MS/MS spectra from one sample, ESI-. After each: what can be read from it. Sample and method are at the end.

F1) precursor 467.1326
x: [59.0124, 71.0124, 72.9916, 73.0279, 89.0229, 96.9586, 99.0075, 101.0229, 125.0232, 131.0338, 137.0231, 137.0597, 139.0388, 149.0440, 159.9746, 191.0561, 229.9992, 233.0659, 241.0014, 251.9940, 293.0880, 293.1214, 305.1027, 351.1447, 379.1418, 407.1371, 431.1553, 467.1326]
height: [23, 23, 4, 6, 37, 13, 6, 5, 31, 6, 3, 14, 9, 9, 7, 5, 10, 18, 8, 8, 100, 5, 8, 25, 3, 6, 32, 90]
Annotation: Ion formula C19H28ClO11-; adduct and structure open. Collision energy 27.5.
Peaks:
467.1326 = C19H28ClO11- (precursor)
431.1553 = C19H27O11-
351.1447 = C18H23O7-
305.1027 = C16H17O6-
293.0880 = C11H17O9-
229.9992 = C9H7ClO5-•
191.0561 = C7H11O6-

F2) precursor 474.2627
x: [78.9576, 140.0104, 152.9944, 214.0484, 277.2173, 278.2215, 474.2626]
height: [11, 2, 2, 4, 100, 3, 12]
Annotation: Lipid: LPE 18:3 (C23H42NO7P, [M-H]-). The chain is known only by its carbons and double bonds. Collision energy 27.5.
Peaks:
474.2626 = C23H41NO7P- (precursor)
277.2173 = C18H29O2-

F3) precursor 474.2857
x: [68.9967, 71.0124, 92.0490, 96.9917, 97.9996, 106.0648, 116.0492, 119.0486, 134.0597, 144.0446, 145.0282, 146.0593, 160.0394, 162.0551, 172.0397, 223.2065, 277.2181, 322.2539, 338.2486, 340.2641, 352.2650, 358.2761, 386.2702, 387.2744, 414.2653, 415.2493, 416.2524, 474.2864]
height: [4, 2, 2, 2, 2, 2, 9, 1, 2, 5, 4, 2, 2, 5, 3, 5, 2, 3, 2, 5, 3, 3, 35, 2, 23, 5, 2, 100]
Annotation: Ion formula C27H40NO6-; adduct and structure open. Collision energy 27.5.
Peaks:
474.2864 = C27H40NO6- (precursor)
415.2493 = C25H35O5-
414.2653 = C25H36NO4-
386.2702 = C24H36NO3-
358.2761 = C23H36NO2-
352.2650 = C24H34NO-
340.2641 = C23H34NO-
338.2486 = C23H32NO-
322.2539 = C23H32N-
277.2181 = C18H29O2-
223.2065 = C15H27O-
172.0397 = C10H6NO2-

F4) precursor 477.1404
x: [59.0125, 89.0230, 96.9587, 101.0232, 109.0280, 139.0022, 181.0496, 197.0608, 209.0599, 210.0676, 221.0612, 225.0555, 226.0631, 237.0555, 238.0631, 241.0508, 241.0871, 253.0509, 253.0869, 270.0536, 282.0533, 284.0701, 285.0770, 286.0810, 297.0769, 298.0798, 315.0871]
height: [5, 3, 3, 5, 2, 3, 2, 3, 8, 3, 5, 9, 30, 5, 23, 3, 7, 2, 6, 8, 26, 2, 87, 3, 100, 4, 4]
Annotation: C23H25O11-; most likely C23H26O11 as [M-H]-. No structure assigned. Collision energy 27.5.
Peaks:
315.0871 = C17H15O6-
297.0769 = C17H13O5-
285.0770 = C16H13O5-
282.0533 = C16H10O5-•
253.0869 = C16H13O3-
241.0871 = C15H13O3-
238.0631 = C15H10O3-•
237.0555 = C15H9O3-
226.0631 = C14H10O3-•
225.0555 = C14H9O3-
221.0612 = C15H9O2-

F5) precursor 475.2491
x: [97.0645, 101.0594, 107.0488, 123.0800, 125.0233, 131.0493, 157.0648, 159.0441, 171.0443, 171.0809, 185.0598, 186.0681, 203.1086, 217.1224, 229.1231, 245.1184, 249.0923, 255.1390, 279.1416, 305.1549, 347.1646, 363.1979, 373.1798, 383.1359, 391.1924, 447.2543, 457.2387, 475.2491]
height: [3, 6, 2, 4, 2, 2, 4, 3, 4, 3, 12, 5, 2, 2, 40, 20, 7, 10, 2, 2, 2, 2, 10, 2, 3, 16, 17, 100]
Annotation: Ion formula C30H35O5-; adduct and structure open. Collision energy 27.5.
Peaks:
475.2491 = C30H35O5- (precursor)
457.2387 = C30H33O4-
447.2543 = C29H35O4-
391.1924 = C25H27O4-
363.1979 = C24H27O3-
347.1646 = C23H23O3-
305.1549 = C21H21O2-
255.1390 = C17H19O2-
249.0923 = C17H13O2-
245.1184 = C15H17O3-
229.1231 = C15H17O2-
203.1086 = C13H15O2-
186.0681 = C12H10O2-•
171.0809 = C12H11O-

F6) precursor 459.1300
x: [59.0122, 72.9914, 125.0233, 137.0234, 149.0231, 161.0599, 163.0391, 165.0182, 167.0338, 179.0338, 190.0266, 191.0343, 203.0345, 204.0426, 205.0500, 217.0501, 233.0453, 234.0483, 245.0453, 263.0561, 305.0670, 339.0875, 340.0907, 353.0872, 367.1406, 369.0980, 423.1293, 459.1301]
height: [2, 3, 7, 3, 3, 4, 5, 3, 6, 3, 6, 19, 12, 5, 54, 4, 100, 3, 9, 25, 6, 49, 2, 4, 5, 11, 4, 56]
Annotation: C23H23O10-; most likely C23H24O10 as [M-H]-. No structure assigned. Collision energy 27.5.
Peaks:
459.1301 = C23H23O10- (precursor)
369.0980 = C20H17O7-
339.0875 = C19H15O6-
305.0670 = C15H13O7-
263.0561 = C13H11O6-
245.0453 = C13H9O5-
233.0453 = C12H9O5-
205.0500 = C11H9O4-
203.0345 = C11H7O4-
191.0343 = C10H7O4-

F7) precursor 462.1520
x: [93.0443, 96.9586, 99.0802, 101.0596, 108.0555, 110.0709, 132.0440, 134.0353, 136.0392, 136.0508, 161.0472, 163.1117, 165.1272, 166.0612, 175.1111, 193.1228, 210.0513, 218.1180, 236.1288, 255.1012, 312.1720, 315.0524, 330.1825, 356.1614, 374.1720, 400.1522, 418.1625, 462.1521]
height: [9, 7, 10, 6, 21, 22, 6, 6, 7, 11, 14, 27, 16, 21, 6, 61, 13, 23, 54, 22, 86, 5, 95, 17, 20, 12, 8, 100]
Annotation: No annotation. Collision energy 27.5.

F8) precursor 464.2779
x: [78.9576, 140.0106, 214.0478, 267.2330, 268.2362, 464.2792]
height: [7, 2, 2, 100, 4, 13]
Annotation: Lipid: LPE 17:1 (C22H44NO7P, [M-H]-). Double-bond position and branching are not determined. Collision energy 27.5.
Peaks:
464.2792 = C22H43NO7P- (precursor)
267.2330 = C17H31O2-

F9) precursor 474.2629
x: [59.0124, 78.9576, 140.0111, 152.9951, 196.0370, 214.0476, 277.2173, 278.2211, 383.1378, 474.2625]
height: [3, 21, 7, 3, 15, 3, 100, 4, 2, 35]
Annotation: lysophosphatidylethanolamine; LPE 18:3; C23H42NO7P; [M-H]-. Double-bond position and branching are not determined. Collision energy 27.5.
Peaks:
474.2625 = C23H41NO7P- (precursor)
277.2173 = C18H29O2-
140.0111 = C2H7NO4P-

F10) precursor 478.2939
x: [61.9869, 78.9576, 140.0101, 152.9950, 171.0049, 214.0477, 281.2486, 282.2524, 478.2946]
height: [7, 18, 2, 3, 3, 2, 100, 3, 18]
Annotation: Lipid: LPE 18:1 (C23H46NO7P, [M-H]-). The chain is known only by its carbons and double bonds. Collision energy 27.5.
Peaks:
478.2946 = C23H45NO7P- (precursor)
281.2486 = C18H33O2-

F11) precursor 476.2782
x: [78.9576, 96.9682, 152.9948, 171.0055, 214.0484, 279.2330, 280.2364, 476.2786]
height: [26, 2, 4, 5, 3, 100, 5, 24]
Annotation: Fragments are those of a lysophosphatidylethanolamine. Mass fits LPE 18:2, C23H44NO7P, as [M-H]-. Double-bond position and branching are not determined. Collision energy 27.5.
Peaks:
476.2786 = C23H43NO7P- (precursor)
279.2330 = C18H31O2-

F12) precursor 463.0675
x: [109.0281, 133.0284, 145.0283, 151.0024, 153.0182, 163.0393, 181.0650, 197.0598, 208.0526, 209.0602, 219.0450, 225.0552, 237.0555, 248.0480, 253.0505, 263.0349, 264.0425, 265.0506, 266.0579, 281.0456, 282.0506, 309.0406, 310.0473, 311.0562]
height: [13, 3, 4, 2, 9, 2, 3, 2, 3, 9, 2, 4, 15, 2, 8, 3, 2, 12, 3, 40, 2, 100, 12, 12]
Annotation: C24H15O10-; most likely C24H16O10 as [M-H]-. No structure assigned. Collision energy 27.5.
Peaks:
311.0562 = C17H11O6-
309.0406 = C17H9O6-
281.0456 = C16H9O5-
265.0506 = C16H9O4-
253.0505 = C15H9O4-
237.0555 = C15H9O3-
225.0552 = C14H9O3-
209.0602 = C14H9O2-

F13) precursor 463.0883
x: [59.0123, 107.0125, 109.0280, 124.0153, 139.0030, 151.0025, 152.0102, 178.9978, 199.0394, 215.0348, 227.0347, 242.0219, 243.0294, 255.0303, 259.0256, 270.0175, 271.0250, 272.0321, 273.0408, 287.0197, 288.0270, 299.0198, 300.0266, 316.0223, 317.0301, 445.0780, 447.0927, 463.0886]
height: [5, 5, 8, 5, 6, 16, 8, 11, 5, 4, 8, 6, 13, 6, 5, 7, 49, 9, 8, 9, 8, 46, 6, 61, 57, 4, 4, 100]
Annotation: Formula C21H20O12, ion [M-H]-. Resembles Myricitrin (CC1OC(Oc2c(-c3cc(O)c(O)c(O)c3)oc3cc(O)cc(O)c3c2=O)C(O)C(O)C1O) but not peak for peak; possibly an isomer. Belongs to Phenylpropanoids and polyketides / Flavonoids. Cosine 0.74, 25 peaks. Collision energy 27.5.
Peaks:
463.0886 = C21H19O12- (precursor)
317.0301 = C15H9O8-
316.0223 = C15H8O8-•
288.0270 = C14H8O7-•
259.0256 = C13H7O6-
243.0294 = C13H7O5-
227.0347 = C13H7O4-
215.0348 = C12H7O4-
199.0394 = C12H7O3-

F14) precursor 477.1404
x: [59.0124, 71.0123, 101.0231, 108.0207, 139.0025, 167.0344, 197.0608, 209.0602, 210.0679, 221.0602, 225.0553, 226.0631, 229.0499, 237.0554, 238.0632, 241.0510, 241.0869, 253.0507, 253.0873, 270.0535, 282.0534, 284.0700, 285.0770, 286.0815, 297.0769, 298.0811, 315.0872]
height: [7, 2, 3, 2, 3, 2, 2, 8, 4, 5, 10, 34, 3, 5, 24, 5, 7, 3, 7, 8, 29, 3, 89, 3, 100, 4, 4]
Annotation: C23H25O11-; most likely C23H26O11 as [M-H]-. No structure assigned. Collision energy 27.5.
Peaks:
297.0769 = C17H13O5-
285.0770 = C16H13O5-
282.0534 = C16H10O5-•
253.0873 = C16H13O3-
241.0869 = C15H13O3-
241.0510 = C14H9O4-
238.0632 = C15H10O3-•
237.0554 = C15H9O3-
226.0631 = C14H10O3-•
225.0553 = C14H9O3-
221.0602 = C15H9O2-
209.0602 = C14H9O2-

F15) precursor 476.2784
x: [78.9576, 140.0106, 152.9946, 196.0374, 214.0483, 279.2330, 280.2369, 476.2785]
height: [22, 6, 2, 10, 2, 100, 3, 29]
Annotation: Level 3: LPE 18:2 | C23H44NO7P | [M-H]-. Collision energy 27.5.
Peaks:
476.2785 = C23H43NO7P- (precursor)
279.2330 = C18H31O2-
196.0374 = C5H11NO5P-

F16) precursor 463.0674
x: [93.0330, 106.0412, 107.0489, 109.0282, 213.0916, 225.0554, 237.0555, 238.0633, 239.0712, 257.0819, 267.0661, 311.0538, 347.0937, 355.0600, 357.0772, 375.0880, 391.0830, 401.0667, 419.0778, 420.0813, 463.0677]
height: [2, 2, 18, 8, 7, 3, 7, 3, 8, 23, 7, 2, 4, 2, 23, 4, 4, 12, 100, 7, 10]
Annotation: C24H15O10-; most likely C24H16O10 as [M-H]-. No structure assigned. Collision energy 27.5.
Peaks:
463.0677 = C24H15O10- (precursor)
419.0778 = C23H15O8-
401.0667 = C23H13O7-
375.0880 = C22H15O6-
357.0772 = C22H13O5-
267.0661 = C16H11O4-
237.0555 = C15H9O3-
Structure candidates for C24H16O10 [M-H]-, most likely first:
Pradimicin M, Cc1cc2c(c(O)c1C(=O)O)-c1c(cc3c(c1O)C(=O)c1cc(O)cc(O)c1C3=O)C(O)C2O, p=19%
Pradimicin Q, Cc1cc2c(c(O)c1C(=O)O)-c1c(O)c3c(c(O)c1CC2O)C(=O)c1c(O)cc(O)cc1C3=O, p=10%
O=C(O)c1cc(O)c(O)c(O)c1-c1cc(-c2c(C(=O)O)cc(O)c(O)c2O)c2ccccc2c1, p=6%
not listed, p=65%

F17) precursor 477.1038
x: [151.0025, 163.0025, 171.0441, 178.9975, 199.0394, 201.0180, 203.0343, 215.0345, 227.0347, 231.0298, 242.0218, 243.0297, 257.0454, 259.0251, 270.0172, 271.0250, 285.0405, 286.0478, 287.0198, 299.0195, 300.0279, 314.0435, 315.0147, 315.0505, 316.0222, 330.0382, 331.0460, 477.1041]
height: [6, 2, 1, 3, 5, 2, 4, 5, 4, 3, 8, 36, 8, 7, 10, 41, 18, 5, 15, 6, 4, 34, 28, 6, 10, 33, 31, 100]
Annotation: Level 3: C22H22O12 | [M-H]- | Isorhamnetin-3-O-glucoside or isomer | COc1cc(-c2oc3cc(O)cc(O)c3c(=O)c2OC2OC(CO)C(O)C(O)C2O)ccc1O. Class: Phenylpropanoids and polyketides / Flavonoids. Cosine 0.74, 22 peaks. Collision energy 27.5.
Peaks:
477.1041 = C22H21O12- (precursor)
315.0505 = C16H11O7-
314.0435 = C16H10O7-•
300.0279 = C15H8O7-•
286.0478 = C15H10O6-•
285.0405 = C15H9O6-
257.0454 = C14H9O5-
243.0297 = C13H7O5-
227.0347 = C13H7O4-
215.0345 = C12H7O4-
199.0394 = C12H7O3-

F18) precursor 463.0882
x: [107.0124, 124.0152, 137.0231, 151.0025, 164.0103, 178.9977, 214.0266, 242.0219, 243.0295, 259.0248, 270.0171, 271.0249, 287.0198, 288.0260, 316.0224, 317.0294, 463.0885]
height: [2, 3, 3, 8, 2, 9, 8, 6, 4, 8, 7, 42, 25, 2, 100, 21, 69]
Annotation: Putatively Myricitrin (C21H20O12, [M-H]-): CC1OC(Oc2c(-c3cc(O)c(O)c(O)c3)oc3cc(O)cc(O)c3c2=O)C(O)C(O)C1O Isomers are not excluded. (Flavonoids). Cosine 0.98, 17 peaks. Collision energy 27.5.
Peaks:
463.0885 = C21H19O12- (precursor)
316.0224 = C15H8O8-•
259.0248 = C13H7O6-
243.0295 = C13H7O5-

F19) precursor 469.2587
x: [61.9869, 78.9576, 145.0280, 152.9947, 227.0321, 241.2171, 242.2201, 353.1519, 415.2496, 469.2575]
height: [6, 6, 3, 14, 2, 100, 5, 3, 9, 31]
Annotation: Lipid: LPG 15:0 (C21H43O9P, [M-H]-). Collision energy 27.5.
Peaks:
469.2575 = C21H42O9P- (precursor)
241.2171 = C15H29O2-

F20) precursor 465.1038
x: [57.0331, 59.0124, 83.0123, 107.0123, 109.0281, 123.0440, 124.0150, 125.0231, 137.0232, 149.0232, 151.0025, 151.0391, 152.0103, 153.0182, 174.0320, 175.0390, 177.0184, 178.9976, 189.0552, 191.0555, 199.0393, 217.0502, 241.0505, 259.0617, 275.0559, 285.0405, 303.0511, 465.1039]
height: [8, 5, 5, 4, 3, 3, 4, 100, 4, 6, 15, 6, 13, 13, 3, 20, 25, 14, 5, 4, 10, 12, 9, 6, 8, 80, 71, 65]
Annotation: [M-H]-, C21H22O12, O=C1c2c(O)cc(OC3OC(CO)C(O)C(O)C3O)cc2OC(c2ccc(O)c(O)c2)C1O, Taxifolin 7-glucoside [level 2] A positional isomer or stereoisomer could give the same spectrum. Compound class: Flavonoids. Collision energy 27.5.
Peaks:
465.1039 = C21H21O12- (precursor)
303.0511 = C15H11O7-
285.0405 = C15H9O6-
275.0559 = C14H11O6-
259.0617 = C14H11O5-
241.0505 = C14H9O4-
217.0502 = C12H9O4-
189.0552 = C11H9O3-

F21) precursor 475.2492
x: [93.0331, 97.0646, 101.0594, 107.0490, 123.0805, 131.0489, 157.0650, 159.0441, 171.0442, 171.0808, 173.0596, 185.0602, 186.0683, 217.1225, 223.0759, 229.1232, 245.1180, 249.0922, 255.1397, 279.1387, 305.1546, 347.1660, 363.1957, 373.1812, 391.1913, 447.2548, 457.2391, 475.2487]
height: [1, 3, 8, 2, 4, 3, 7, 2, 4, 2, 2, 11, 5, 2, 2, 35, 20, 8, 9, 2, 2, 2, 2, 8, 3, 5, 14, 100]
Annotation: Ion formula C30H35O5-; adduct and structure open. Collision energy 27.5.
Peaks:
475.2487 = C30H35O5- (precursor)
457.2391 = C30H33O4-
447.2548 = C29H35O4-
391.1913 = C25H27O4-
373.1812 = C25H25O3-
347.1660 = C23H23O3-
305.1546 = C21H21O2-
279.1387 = C19H19O2-
255.1397 = C17H19O2-
249.0922 = C17H13O2-
245.1180 = C15H17O3-
229.1232 = C15H17O2-
223.0759 = C15H11O2-
186.0683 = C12H10O2-•
185.0602 = C12H9O2-
171.0808 = C12H11O-

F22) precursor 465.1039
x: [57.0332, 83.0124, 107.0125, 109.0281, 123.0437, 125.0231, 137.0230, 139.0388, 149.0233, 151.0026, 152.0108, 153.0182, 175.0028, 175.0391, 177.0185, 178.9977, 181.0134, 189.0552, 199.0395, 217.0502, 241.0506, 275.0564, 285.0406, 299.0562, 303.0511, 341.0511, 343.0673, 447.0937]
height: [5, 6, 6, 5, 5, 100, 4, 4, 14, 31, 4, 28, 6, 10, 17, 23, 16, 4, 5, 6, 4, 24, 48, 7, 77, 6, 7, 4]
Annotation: C21H22O12, seen as [M-H]-. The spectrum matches Taxifolin 7-glucoside, O=C1c2c(O)cc(OC3OC(CO)C(O)C(O)C3O)cc2OC(c2ccc(O)c(O)c2)C1O (MSI level 2). A positional isomer or stereoisomer could give the same spectrum. Compound class: Phenylpropanoids and polyketides / Flavonoids. Collision energy 27.5.
Peaks:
447.0937 = C21H19O11-
343.0673 = C14H15O10-
341.0511 = C14H13O10-
303.0511 = C15H11O7-
299.0562 = C16H11O6-
285.0406 = C15H9O6-
275.0564 = C14H11O6-
241.0506 = C14H9O4-
217.0502 = C12H9O4-
199.0395 = C12H7O3-
189.0552 = C11H9O3-

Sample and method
Species named by the depositors: Ginkgo biloba
Instrument: Q Exactive
Title: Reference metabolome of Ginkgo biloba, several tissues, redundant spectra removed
